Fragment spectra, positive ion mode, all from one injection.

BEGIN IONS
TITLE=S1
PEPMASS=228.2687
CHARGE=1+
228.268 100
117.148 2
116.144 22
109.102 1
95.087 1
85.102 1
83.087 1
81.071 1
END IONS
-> The ion is C15H34N+. Estimated probability 0.98. RT = 7.1 min.
Assigned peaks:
- m/z 83.087 C6H11+
- m/z 116.144 C7H18N+
- m/z 228.268 precursor

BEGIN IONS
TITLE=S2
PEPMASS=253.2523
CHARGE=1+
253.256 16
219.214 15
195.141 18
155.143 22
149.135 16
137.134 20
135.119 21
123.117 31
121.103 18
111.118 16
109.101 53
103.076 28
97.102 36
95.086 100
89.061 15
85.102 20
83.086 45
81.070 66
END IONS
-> The ion is C17H33O+. Another ion of the same compound would help confirm this. Estimated probability 0.98. RT = 7.1 min.
Assigned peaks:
- m/z 81.070 C6H9+
- m/z 83.086 C6H11+
- m/z 85.102 C6H13+
- m/z 95.086 C7H11+
- m/z 97.102 C7H13+
- m/z 109.101 C8H13+
- m/z 111.118 C8H15+
- m/z 121.103 C9H13+
- m/z 123.117 C9H15+
- m/z 155.143 C10H19O+ (C7H14 lost)
- m/z 253.256 precursor

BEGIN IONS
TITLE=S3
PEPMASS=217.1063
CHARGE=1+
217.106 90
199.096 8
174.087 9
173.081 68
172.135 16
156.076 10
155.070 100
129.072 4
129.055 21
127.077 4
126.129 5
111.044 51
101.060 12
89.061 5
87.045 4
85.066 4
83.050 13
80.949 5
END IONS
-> The ion is C10H17O5+. Possibly formed in the source. Estimated probability 0.99. RT = 7.2 min.
Assigned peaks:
- m/z 83.050 C5H7O+
- m/z 87.045 C4H7O2+
- m/z 89.061 C4H9O2+
- m/z 101.060 C5H9O2+
- m/z 111.044 C6H7O2+
- m/z 129.055 C6H9O3+ (C4H8O2 lost)
- m/z 155.070 C8H11O3+ (C2H6O2 lost)
- m/z 173.081 C8H13O4+ (C2H4O lost)
- m/z 199.096 C10H15O4+ (H2O lost)
- m/z 217.106 precursor

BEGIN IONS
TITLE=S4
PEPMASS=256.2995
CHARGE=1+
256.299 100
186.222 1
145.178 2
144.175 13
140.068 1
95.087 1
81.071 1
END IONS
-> The ion is C17H38N+. Estimated probability 1.00. RT = 7.2 min.
Assigned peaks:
- m/z 144.175 C9H22N+
- m/z 186.222 C12H28N+ (C5H10 lost)
- m/z 256.299 precursor

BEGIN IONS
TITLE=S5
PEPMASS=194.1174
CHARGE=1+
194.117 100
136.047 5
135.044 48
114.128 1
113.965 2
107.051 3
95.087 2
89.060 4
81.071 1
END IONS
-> The ion is C11H16NO2+. Estimated probability 0.99. RT = 7.2 min.
Assigned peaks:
- m/z 135.044 C8H7O2+ (C3H9N lost)
- m/z 194.117 precursor

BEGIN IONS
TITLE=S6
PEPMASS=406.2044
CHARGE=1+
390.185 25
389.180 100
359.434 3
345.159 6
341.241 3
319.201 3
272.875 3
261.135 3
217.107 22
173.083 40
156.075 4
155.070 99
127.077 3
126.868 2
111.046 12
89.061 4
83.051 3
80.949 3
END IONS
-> The ion is C18H32NO9+. Estimated probability 0.99. RT = 7.2 min.
Assigned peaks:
- m/z 111.046 C6H7O2+
- m/z 155.070 C8H11O3+
- m/z 173.083 C11H11NO+•
- m/z 217.107 C10H17O5+
- m/z 389.180 C18H29O9+ (NH3 lost)

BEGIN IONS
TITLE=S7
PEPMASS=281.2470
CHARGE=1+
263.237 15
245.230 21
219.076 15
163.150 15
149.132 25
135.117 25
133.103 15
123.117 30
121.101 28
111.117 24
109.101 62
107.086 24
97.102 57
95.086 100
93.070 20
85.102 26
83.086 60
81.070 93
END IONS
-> The ion is C18H33O2+. Class: Fatty Acyls. Estimated probability 1.00. RT = 7.2 min.
Assigned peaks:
- m/z 81.070 C6H9+
- m/z 83.086 C6H11+
- m/z 85.102 C6H13+
- m/z 93.070 C7H9+
- m/z 95.086 C7H11+
- m/z 97.102 C7H13+
- m/z 107.086 C8H11+
- m/z 109.101 C8H13+
- m/z 111.117 C8H15+
- m/z 121.101 C9H13+
- m/z 123.117 C9H15+
- m/z 135.117 C10H15+
- m/z 149.132 C11H17+
- m/z 263.237 C18H31O+ (H2O lost)

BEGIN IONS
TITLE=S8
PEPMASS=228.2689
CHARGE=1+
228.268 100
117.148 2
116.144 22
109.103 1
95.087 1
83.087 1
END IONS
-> The ion is C15H34N+. Estimated probability 0.98. RT = 7.2 min.
Assigned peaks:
- m/z 83.087 C6H11+
- m/z 116.144 C7H18N+
- m/z 228.268 precursor

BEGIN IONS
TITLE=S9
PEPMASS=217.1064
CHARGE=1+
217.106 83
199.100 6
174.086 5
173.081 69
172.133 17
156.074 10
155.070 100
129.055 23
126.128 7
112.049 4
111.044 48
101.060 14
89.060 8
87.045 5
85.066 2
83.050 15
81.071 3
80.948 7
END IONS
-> The ion is C10H17O5+. Possibly formed in the source. Estimated probability 0.99. RT = 7.2 min.
Assigned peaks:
- m/z 83.050 C5H7O+
- m/z 87.045 C4H7O2+
- m/z 89.060 C4H9O2+
- m/z 101.060 C5H9O2+
- m/z 111.044 C6H7O2+
- m/z 129.055 C6H9O3+ (C4H8O2 lost)
- m/z 155.070 C8H11O3+ (C2H6O2 lost)
- m/z 173.081 C8H13O4+ (C2H4O lost)
- m/z 217.106 precursor

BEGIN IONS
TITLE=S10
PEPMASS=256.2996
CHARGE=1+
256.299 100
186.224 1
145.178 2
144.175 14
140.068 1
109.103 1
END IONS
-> The ion is C17H38N+. Estimated probability 1.00. RT = 7.3 min.
Assigned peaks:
- m/z 144.175 C9H22N+
- m/z 256.299 precursor

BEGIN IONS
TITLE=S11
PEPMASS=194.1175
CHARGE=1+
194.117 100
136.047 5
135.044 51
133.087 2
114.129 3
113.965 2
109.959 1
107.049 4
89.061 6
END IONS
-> The ion is C11H16NO2+. Estimated probability 0.99. RT = 7.3 min.
Assigned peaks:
- m/z 107.049 C7H7O+ (C4H9NO lost)
- m/z 135.044 C8H7O2+ (C3H9N lost)
- m/z 194.117 precursor

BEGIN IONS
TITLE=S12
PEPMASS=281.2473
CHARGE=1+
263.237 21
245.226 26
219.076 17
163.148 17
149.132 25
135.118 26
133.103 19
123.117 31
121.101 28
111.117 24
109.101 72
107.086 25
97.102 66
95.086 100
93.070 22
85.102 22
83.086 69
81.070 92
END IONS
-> The ion is C18H33O2+. Class: Fatty Acyls. Estimated probability 1.00. RT = 7.3 min.
Assigned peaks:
- m/z 81.070 C6H9+
- m/z 83.086 C6H11+
- m/z 85.102 C6H13+
- m/z 93.070 C7H9+
- m/z 95.086 C7H11+
- m/z 97.102 C7H13+
- m/z 107.086 C8H11+
- m/z 109.101 C8H13+
- m/z 111.117 C8H15+
- m/z 121.101 C9H13+
- m/z 123.117 C9H15+
- m/z 149.132 C11H17+
- m/z 163.148 C12H19+
- m/z 245.226 C18H29+ (2 H2O lost)
- m/z 263.237 C18H31O+ (H2O lost)

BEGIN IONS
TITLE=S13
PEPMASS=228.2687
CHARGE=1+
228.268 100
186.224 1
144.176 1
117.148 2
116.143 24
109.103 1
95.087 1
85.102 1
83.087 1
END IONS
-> The ion is C15H34N+. Estimated probability 0.98. RT = 7.3 min.
Assigned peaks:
- m/z 116.143 C7H18N+
- m/z 228.268 precursor

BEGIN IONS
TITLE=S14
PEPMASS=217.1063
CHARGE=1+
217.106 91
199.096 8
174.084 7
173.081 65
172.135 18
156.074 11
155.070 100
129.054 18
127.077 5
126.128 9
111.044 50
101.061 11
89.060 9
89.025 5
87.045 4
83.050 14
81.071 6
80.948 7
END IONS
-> The ion is C10H17O5+. Estimated probability 0.99. RT = 7.4 min.
Assigned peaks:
- m/z 81.071 C6H9+
- m/z 83.050 C5H7O+
- m/z 87.045 C4H7O2+
- m/z 89.025 C3H5O3+
- m/z 89.060 C4H9O2+
- m/z 101.061 C5H9O2+
- m/z 111.044 C6H7O2+
- m/z 129.054 C6H9O3+ (C4H8O2 lost)
- m/z 155.070 C8H11O3+ (C2H6O2 lost)
- m/z 173.081 C8H13O4+ (C2H4O lost)
- m/z 199.096 C10H15O4+ (H2O lost)
- m/z 217.106 precursor

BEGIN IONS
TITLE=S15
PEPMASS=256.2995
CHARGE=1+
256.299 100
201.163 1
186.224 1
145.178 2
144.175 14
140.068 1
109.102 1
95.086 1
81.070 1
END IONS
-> The ion is C17H38N+. Estimated probability 1.00. RT = 7.4 min.
Assigned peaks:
- m/z 144.175 C9H22N+
- m/z 256.299 precursor

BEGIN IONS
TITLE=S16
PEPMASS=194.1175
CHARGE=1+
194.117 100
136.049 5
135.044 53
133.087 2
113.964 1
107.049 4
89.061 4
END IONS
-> The ion is C11H16NO2+. Estimated probability 0.99. RT = 7.4 min.
Assigned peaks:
- m/z 107.049 C7H7O+ (C4H9NO lost)
- m/z 135.044 C8H7O2+ (C3H9N lost)
- m/z 194.117 precursor

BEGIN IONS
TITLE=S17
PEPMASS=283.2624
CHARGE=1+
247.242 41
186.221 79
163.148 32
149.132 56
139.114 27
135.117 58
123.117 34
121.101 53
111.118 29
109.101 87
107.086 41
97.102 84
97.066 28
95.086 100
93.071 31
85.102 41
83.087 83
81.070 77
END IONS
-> [M+H]+ of C18H34O2. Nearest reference: FA 18:1; the fit is partial. RT = 7.4 min.
Assigned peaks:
- m/z 81.070 C6H9+
- m/z 83.087 C6H11+
- m/z 85.102 C6H13+
- m/z 95.086 C7H11+
- m/z 97.066 C6H9O+
- m/z 97.102 C7H13+
- m/z 107.086 C8H11+
- m/z 109.101 C8H13+
- m/z 111.118 C8H15+
- m/z 121.101 C9H13+
- m/z 123.117 C9H15+
- m/z 135.117 C10H15+
- m/z 149.132 C11H17+
- m/z 247.242 C18H31+ (2 H2O lost)

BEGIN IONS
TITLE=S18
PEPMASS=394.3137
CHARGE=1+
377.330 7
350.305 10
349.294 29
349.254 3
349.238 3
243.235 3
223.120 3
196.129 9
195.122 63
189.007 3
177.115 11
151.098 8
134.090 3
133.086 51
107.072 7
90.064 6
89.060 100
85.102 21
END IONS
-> Ion C20H44NO6+, likely [M+NH4]+ of C20H40O6; structure open. Estimated probability 0.92. RT = 7.4 min.
Possible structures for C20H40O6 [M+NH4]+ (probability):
- CCCCCCCCCCCOCCOCCOCCOCCOC=O (in silico) (11%)
- CCCCCCCCC=COCCOCCOCCOCCOCCO (in silico) (3%)
- not listed (86%)
Assigned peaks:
- m/z 85.102 C6H13+
- m/z 89.060 C4H9O2+
- m/z 107.072 C4H11O3+
- m/z 133.086 C6H13O3+
- m/z 177.115 C11H15NO+•
- m/z 195.122 C8H19O5+
- m/z 349.294 C19H41O5+ (CH3NO lost)

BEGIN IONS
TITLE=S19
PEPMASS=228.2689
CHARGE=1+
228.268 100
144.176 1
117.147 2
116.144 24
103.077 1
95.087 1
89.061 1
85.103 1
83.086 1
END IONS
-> The ion is C15H34N+. Estimated probability 0.98. RT = 7.4 min.
Assigned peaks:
- m/z 83.086 C6H11+
- m/z 85.103 C6H13+
- m/z 116.144 C7H18N+
- m/z 228.268 precursor

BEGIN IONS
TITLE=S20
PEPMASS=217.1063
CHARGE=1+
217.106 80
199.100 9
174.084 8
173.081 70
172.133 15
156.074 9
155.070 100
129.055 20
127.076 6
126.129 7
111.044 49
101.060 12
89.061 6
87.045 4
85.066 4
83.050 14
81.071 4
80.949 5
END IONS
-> The ion is C10H17O5+. Estimated probability 0.99. RT = 7.4 min.
Assigned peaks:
- m/z 83.050 C5H7O+
- m/z 89.061 C4H9O2+
- m/z 101.060 C5H9O2+
- m/z 111.044 C6H7O2+
- m/z 127.076 C7H11O2+ (C3H6O3 lost)
- m/z 129.055 C6H9O3+ (C4H8O2 lost)
- m/z 155.070 C8H11O3+ (C2H6O2 lost)
- m/z 173.081 C8H13O4+ (C2H4O lost)
- m/z 217.106 precursor

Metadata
MS platform: Q Exactive
Preparation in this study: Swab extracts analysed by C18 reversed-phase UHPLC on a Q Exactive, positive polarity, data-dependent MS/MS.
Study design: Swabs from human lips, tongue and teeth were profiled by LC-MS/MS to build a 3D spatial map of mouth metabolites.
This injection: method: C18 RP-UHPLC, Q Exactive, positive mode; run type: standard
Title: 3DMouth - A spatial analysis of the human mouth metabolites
